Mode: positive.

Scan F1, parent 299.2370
81.0705 : 36 [C6H9+]
95.0860 : 41 [C7H11+]
107.0859 : 34 [C8H11+]
109.1015 : 71 [C8H13+]
119.0858 : 28 [C9H11+]
121.1014 : 199 [C9H13+]
123.1170 : 36 [C9H15+]
133.1013 : 50 [C10H13+]
135.1169 : 63 [C10H15+]
145.1012 : 22 [C11H13+]
147.1168 : 50 [C11H15+]
149.1326 : 29 [C11H17+]
157.1012 : 25 [C12H13+]
159.1168 : 78 [C12H15+]
161.1325 : 45 [C12H17+]
165.1275 : 45 [C11H17O+]
171.1168 : 36 [C13H15+]
173.1326 : 108 [C13H17+]
175.1482 : 37 [C13H19+]
177.1274 : 40 [C12H17O+]
185.1326 : 43 [C14H17+]
187.1482 : 36 [C14H19+]
191.1430 : 24 [C13H19O+]
197.1327 : 23 [C15H17+]
199.1482 : 64 [C15H19+]
201.1637 : 26 [C15H21+ (loss of C6H10O)]
211.0576 : 35
211.1482 : 47 [C16H19+ (loss of C5H12O)]
217.1587 : 28 [C15H21O+ (loss of C6H10)]
225.1636 : 55 [C17H21+ (loss of C4H10O)]
229.1589 : 26 [C16H21O+ (loss of C5H10)]
239.1793 : 36 [C18H23+ (loss of C3H8O)]
253.1951 : 27 [C19H25+ (loss of C2H6O)]
271.2418 : 27 [C20H31+ (loss of CO)]
281.2263 : 376 [C21H29+ (loss of H2O)]
299.2368 : 1000 [precursor]
Result: Ion formula C21H31O+; adduct and structure open. Elutes at 2912 s.

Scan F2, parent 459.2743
67.0550 : 172 [C5H7+]
81.0705 : 260 [C6H9+]
93.0704 : 158 [C7H9+]
95.0860 : 147 [C7H11+]
99.0445 : 115 [C5H7O2+]
105.0702 : 97 [C8H9+]
107.0859 : 109 [C8H11+]
109.1015 : 136 [C8H13+]
119.0858 : 133 [C9H11+]
121.1014 : 151 [C9H13+]
123.1171 : 137 [C9H15+]
131.0857 : 84 [C10H11+]
133.1012 : 145 [C10H13+]
135.1169 : 94 [C10H15+]
137.0597 : 92 [C8H9O2+]
139.0754 : 140 [C8H11O2+]
145.1012 : 97 [C11H13+]
147.1168 : 144 [C11H15+]
149.1325 : 123 [C11H17+]
157.1013 : 120 [C12H13+]
161.1326 : 158 [C12H17+]
163.0754 : 132 [C10H11O2+]
163.1482 : 101 [C12H19+]
167.0703 : 1000 [C9H11O3+]
171.1168 : 165 [C13H15+]
175.1119 : 89 [C12H15O+]
175.1482 : 224 [C13H19+]
183.0652 : 135 [C9H11O4+]
185.1326 : 95 [C14H17+]
207.1380 : 78 [C13H19O2+]
217.1951 : 231 [C16H25+]
231.2109 : 78 [C17H27+]
241.1950 : 295 [C18H25+]
259.2057 : 319 [C18H27O+]
275.2007 : 255 [C18H27O2+]
277.2162 : 206 [C18H29O2+]
Result: Ion formula C27H39O6+; adduct and structure open. Elutes at 2926 s.

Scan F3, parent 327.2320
81.0705 : 52 [C6H9+]
95.0164 : 69
95.0860 : 57 [C7H11+]
98.9846 : 256
107.0859 : 49 [C8H11+]
109.1015 : 72 [C8H13+]
119.0858 : 44 [C9H11+]
121.1014 : 245 [C9H13+]
135.1169 : 61 [C10H15+]
145.1012 : 48 [C11H13+]
147.1168 : 81 [C11H15+]
157.1013 : 57 [C12H13+]
159.1169 : 75 [C12H15+]
161.1325 : 53 [C12H17+]
171.1169 : 50 [C13H15+]
173.1326 : 363 [C13H17+]
174.9923 : 82
187.1482 : 44 [C14H19+]
197.1325 : 217 [C15H17+]
199.1482 : 120 [C15H19+]
203.1066 : 52 [C13H15O2+]
211.1481 : 88 [C16H19+]
213.1637 : 43 [C16H21+]
221.1325 : 77
225.1637 : 67 [C17H21+]
227.1793 : 52 [C17H23+]
239.1430 : 379 [C17H19O+ (loss of C5H12O)]
257.1535 : 270 [C17H21O2+ (loss of C5H10)]
265.1950 : 85 [C20H25+ (loss of C2H6O2)]
267.2106 : 132 [C20H27+ (loss of C2H4O2)]
281.2263 : 285 [C21H29+ (loss of CH2O2)]
291.2107 : 59 [C22H27+ (loss of 2 H2O)]
298.1926 : 55 [C20H26O2+•]
299.2369 : 231 [C21H31O+ (loss of CO)]
309.2212 : 454 [C22H29O+ (loss of H2O)]
327.2317 : 1000 [precursor]
Result: Ion formula C22H31O2+; adduct and structure open. Elutes at 2929 s.

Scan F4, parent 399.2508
55.0550 : 55
57.0707 : 157 [C4H9+]
83.0862 : 202 [C6H11+]
101.0965 : 280 [C6H13O+]
143.0105 : 122 [C2H8O5P+]
199.0730 : 1000 [C6H16O5P+]
243.0992 : 43 [C8H20O6P+]
299.1618 : 224 [C12H28O6P+]
Result: Putatively Tri(butoxyethyl)phosphate (C18H39O7P, [M+H]+): CCCCOCCOP(=O)(OCCOCCCC)OCCOCCCC. (Organic phosphoric acids and derivatives). Elutes at 2930 s.

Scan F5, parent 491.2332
69.0706 : 57 [C5H9+]
306.1123 : 108 [C19H16NO3+]
339.1126 : 218 [C22H15N2O2+]
366.0998 : 319 [C23H14N2O3+•]
367.1074 : 258 [C23H15N2O3+]
377.1651 : 42 [C26H21N2O+]
379.1076 : 185 [C24H15N2O3+]
380.1151 : 156 [C24H16N2O3+•]
381.1232 : 186 [C24H17N2O3+]
392.1154 : 109 [C25H16N2O3+•]
393.1230 : 365 [C25H17N2O3+ (loss of C7H14)]
395.1751 : 108 [C26H23N2O2+ (loss of C6H8O)]
405.1230 : 44 [C26H17N2O3+ (loss of C6H14)]
405.1597 : 86 [C27H21N2O2+ (loss of C5H10O)]
407.1752 : 204 [C27H23N2O2+ (loss of C5H8O)]
417.1595 : 77 [C28H21N2O2+ (loss of C4H10O)]
422.1622 : 1000 [C27H22N2O3+•]
423.1698 : 549 [C27H23N2O3+ (loss of C5H8)]
435.1702 : 633 [C28H23N2O3+ (loss of C4H8)]
448.1781 : 43
449.1858 : 423 [C29H25N2O3+ (loss of C3H6)]
463.2378 : 60 [C31H31N2O2+ (loss of CO)]
491.2328 : 151 [precursor]
Result: Ion formula C32H31N2O3+; adduct and structure open. Class: Prenol lipids. Elutes at 2946 s.

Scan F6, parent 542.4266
57.0707 : 83 [C4H9+]
71.0863 : 159 [C5H11+]
73.0655 : 48 [C4H9O+]
85.1018 : 196 [C6H13+]
87.0447 : 41 [C4H7O2+]
89.0603 : 1000 [C4H9O2+]
97.1017 : 41 [C7H13+]
99.1173 : 57 [C7H15+]
117.0913 : 71 [C6H13O2+]
133.0860 : 769 [C6H13O3+]
155.1795 : 53 [C11H23+]
177.1122 : 260 [C8H17O4+]
221.1384 : 40 [C10H21O5+]
243.2319 : 75 [C15H31O2+]
287.2581 : 43
371.2274 : 63 [C16H35O9+]
525.3998 : 41 [C27H57O9+ (loss of NH3)]
Result: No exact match. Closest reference: Polidocanol, CCCCCCCCCCCCOCCOCCOCCOCCOCCOCCOCCOCCOCCO ([M+NH4]+ 600.4681), shifted by -58.0419 (-C3H6O). Ion C27H60NO9+, neutral C27H56O9. Elutes at 2963 s.

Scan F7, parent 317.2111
69.0707 : 17 [C5H9+]
83.0862 : 32 [C6H11+]
95.0861 : 15 [C7H11+]
105.0703 : 42 [C8H9+]
109.1016 : 107 [C8H13+]
111.1172 : 25 [C8H15+]
119.0858 : 59 [C9H11+]
121.0651 : 29 [C8H9O+]
121.1015 : 17 [C9H13+]
123.1171 : 163 [C9H15+]
135.0441 : 21 [C8H7O2+]
147.0805 : 134 [C10H11O+]
147.1168 : 15 [C11H15+]
149.1326 : 53 [C11H17+]
151.0755 : 16 [C9H11O2+]
161.0961 : 25 [C11H13O+]
165.0911 : 156 [C10H13O2+]
169.1013 : 74 [C13H13+]
183.1174 : 20 [C14H15+]
187.1483 : 16 [C14H19+]
189.0911 : 108 [C12H13O2+]
191.1431 : 48 [C13H19O+]
203.1066 : 15 [C13H15O2+]
207.1017 : 28 [C12H15O3+]
211.1119 : 83
229.1224 : 140 [C15H17O2+ (loss of C5H12O)]
229.1953 : 18 [C17H25+ (loss of C3H4O3)]
239.1794 : 154 [C18H23+ (loss of C2H6O3)]
253.1951 : 62 [C19H25+ (loss of CH2O2 + H2O)]
257.1900 : 93 [C18H25O+ (loss of C2H4O2)]
263.1793 : 15 [C20H23+ (loss of 3 H2O)]
271.2057 : 244 [C19H27O+ (loss of CH2O2)]
281.1900 : 141 [C20H25O+ (loss of 2 H2O)]
299.2006 : 343 [C20H27O2+ (loss of H2O)]
300.2037 : 21
317.2111 : 1000 [precursor]
Result: Ion formula C20H29O3+; adduct and structure open. Elutes at 2973 s.

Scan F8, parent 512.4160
71.0863 : 53 [C5H11+]
85.1018 : 60 [C6H13+]
89.0603 : 702 [C4H9O2+]
103.0394 : 49 [C4H7O3+]
133.0860 : 1000 [C6H13O3+]
177.1122 : 347 [C8H17O4+]
217.9567 : 49
221.1384 : 44 [C10H21O5+]
239.1489 : 67 [C10H23O6+]
283.1750 : 71 [C12H27O7+]
327.2012 : 515 [C14H31O8+]
Result: C26H58NO8+; most likely C26H54O8 as [M+NH4]+. No structure assigned. Class: Organooxygen compounds. Elutes at 2976 s.
Ranked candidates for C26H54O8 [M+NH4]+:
Dodecylheptaglycol, CCCCCCCCCCCCOCCOCCOCCOCCOCCOCCOCCO (0.30)
CCCCCCCCCCC(C)OCCOCCOCCOCCOCCOCCOCCO (in silico) (0.05)
none of these (0.65)

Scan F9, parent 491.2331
59.0500 : 164 [C3H7O+]
69.0706 : 65 [C5H9+]
89.0603 : 52
117.0913 : 135 [C6H13O2+]
133.0861 : 40
175.1331 : 43 [C9H19O3+]
252.0653 : 43 [C15H10NO3+]
261.2215 : 63
297.2425 : 52
305.2472 : 85
306.1125 : 124 [C19H16NO3+]
323.2580 : 479
324.2617 : 117
339.1129 : 215 [C22H15N2O2+]
366.0997 : 278 [C23H14N2O3+•]
367.1075 : 265 [C23H15N2O3+]
379.1074 : 190 [C24H15N2O3+]
380.1156 : 169 [C24H16N2O3+•]
381.1232 : 203 [C24H17N2O3+]
392.1157 : 103 [C25H16N2O3+•]
393.1232 : 385 [C25H17N2O3+ (loss of C7H14)]
395.1755 : 111 [C26H23N2O2+ (loss of C6H8O)]
405.1240 : 48 [C26H17N2O3+ (loss of C6H14)]
405.1603 : 103 [C27H21N2O2+ (loss of C5H10O)]
407.1753 : 210 [C27H23N2O2+ (loss of C5H8O)]
417.1598 : 73 [C28H21N2O2+ (loss of C4H10O)]
422.1624 : 1000 [C27H22N2O3+•]
423.1698 : 557 [C27H23N2O3+ (loss of C5H8)]
435.1703 : 646 [C28H23N2O3+ (loss of C4H8)]
436.1739 : 59
449.1859 : 382 [C29H25N2O3+ (loss of C3H6)]
450.1891 : 40
463.2373 : 62 [C31H31N2O2+ (loss of CO)]
491.2329 : 136 [precursor]
Result: Ion formula C32H31N2O3+; adduct and structure open. Class: Prenol lipids. Elutes at 2997 s.

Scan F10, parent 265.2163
67.0550 : 143 [C5H7+]
81.0705 : 285 [C6H9+]
85.0654 : 60 [C5H9O+]
93.0704 : 116 [C7H9+]
95.0860 : 286 [C7H11+]
107.0859 : 148 [C8H11+]
109.1015 : 208 [C8H13+]
119.0857 : 72 [C9H11+]
121.1014 : 212 [C9H13+]
123.1170 : 185 [C9H15+]
131.0856 : 169 [C10H11+]
133.1013 : 140 [C10H13+]
135.0805 : 145 [C9H11O+]
135.1169 : 179 [C10H15+]
137.0961 : 87 [C9H13O+]
137.1325 : 127 [C10H17+]
145.1012 : 165 [C11H13+]
149.0961 : 275 [C10H13O+]
149.1325 : 236 [C11H17+]
151.1117 : 112 [C10H15O+]
151.1482 : 69 [C11H19+]
159.1168 : 121
163.1117 : 165 [C11H15O+]
167.1066 : 81 [C10H15O2+ (loss of C7H14)]
173.1325 : 112
177.0910 : 306
177.1274 : 70 [C12H17O+ (loss of C5H12O)]
181.1223 : 84 [C11H17O2+ (loss of C6H12)]
189.1638 : 88 [C14H21+ (loss of C3H8O2)]
191.1794 : 559 [C14H23+ (loss of C3H6O2)]
195.1380 : 62 [C12H19O2+ (loss of C5H10)]
205.1951 : 156 [C15H25+ (loss of C2H4O2)]
215.1794 : 1000 [C16H23+ (loss of CH6O2)]
233.1899 : 982 [C16H25O+ (loss of CH4O)]
234.1933 : 60
265.2161 : 392 [precursor]
Result: Ion formula C17H29O2+; adduct and structure open. Elutes at 3006 s.

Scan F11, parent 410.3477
57.0707 : 102 [C4H9+]
71.0863 : 138 [C5H11+]
85.1018 : 201 [C6H13+]
89.0603 : 1000
97.1017 : 41 [C7H13+]
99.1173 : 45 [C7H15+]
133.0861 : 850
133.1013 : 166 [C10H13+]
151.0966 : 91 [C6H15O4+]
155.1796 : 43 [C11H23+]
177.1123 : 193
195.1230 : 58 [C8H19O5+]
239.1490 : 500 [C10H23O6+]
241.1586 : 78
243.1744 : 260
243.2319 : 74
244.1778 : 72
391.3001 : 41
393.3211 : 220 [C21H45O6+ (loss of NH3)]
Result: C21H48NO6+; most likely C21H44O6 as [M+NH4]+. No structure assigned. Class: Organooxygen compounds. Elutes at 3011 s.
Ranked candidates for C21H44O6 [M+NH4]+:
2-[2-[2-[2-(2-undecoxyethoxy)ethoxy]ethoxy]ethoxy]ethanol, CCCCCCCCCCCOCCOCCOCCOCCOCCO (0.22)
CCCCCCCCCC(C)OCCOCCOCCOCCOCCO (0.13)
none of these (0.65)

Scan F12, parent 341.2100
81.0705 : 184 [C6H9+]
95.0860 : 198 [C7H11+]
107.0859 : 139 [C8H11+]
109.1015 : 134 [C8H13+]
119.0858 : 164 [C9H11+]
123.1171 : 157 [C9H15+]
147.1168 : 119 [C11H15+]
149.1326 : 143 [C11H17+]
151.0754 : 1000 [C9H11O2+]
157.1013 : 173 [C12H13+]
159.1168 : 133 [C12H15+]
171.1169 : 168 [C13H15+]
175.1482 : 320 [C13H19+]
185.1325 : 275 [C14H17+]
187.1481 : 277 [C14H19+]
197.1325 : 194 [C15H17+]
203.1430 : 152 [C14H19O+]
205.1224 : 305 [C13H17O2+]
213.1638 : 408 [C16H21+]
223.1481 : 188 [C17H19+]
241.1586 : 283 [C17H21O+]
263.2369 : 135
267.2105 : 146 [C20H27+ (loss of C2H2O3)]
269.1536 : 125 [C18H21O2+ (loss of C4H8O)]
277.1950 : 151 [C21H25+ (loss of CH2O2 + H2O)]
277.2161 : 205
280.2631 : 139
295.2054 : 473 [C21H27O+ (loss of CH2O2)]
299.1100 : 435
301.1409 : 912
305.1896 : 120 [C22H25O+ (loss of 2 H2O)]
313.2162 : 214 [C21H29O2+ (loss of CO)]
313.3213 : 149
322.2738 : 131
323.2006 : 263 [C22H27O2+ (loss of H2O)]
341.2101 : 645 [precursor]
Result: Ion formula C22H29O3+; adduct and structure open. Elutes at 3016 s.

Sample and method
Sample origin: Aspergillus nidulans
Mass spectrometer: Q Exactive
Preparation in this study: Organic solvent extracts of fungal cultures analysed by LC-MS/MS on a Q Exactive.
Run details: strain: FGSC A4; genotype: rpdA knockdown; extract: organic solvent extract
Data set: Effect of HDAC inhibition on metabolome of Aspergillus nidulans and discovery of many aspercryptins
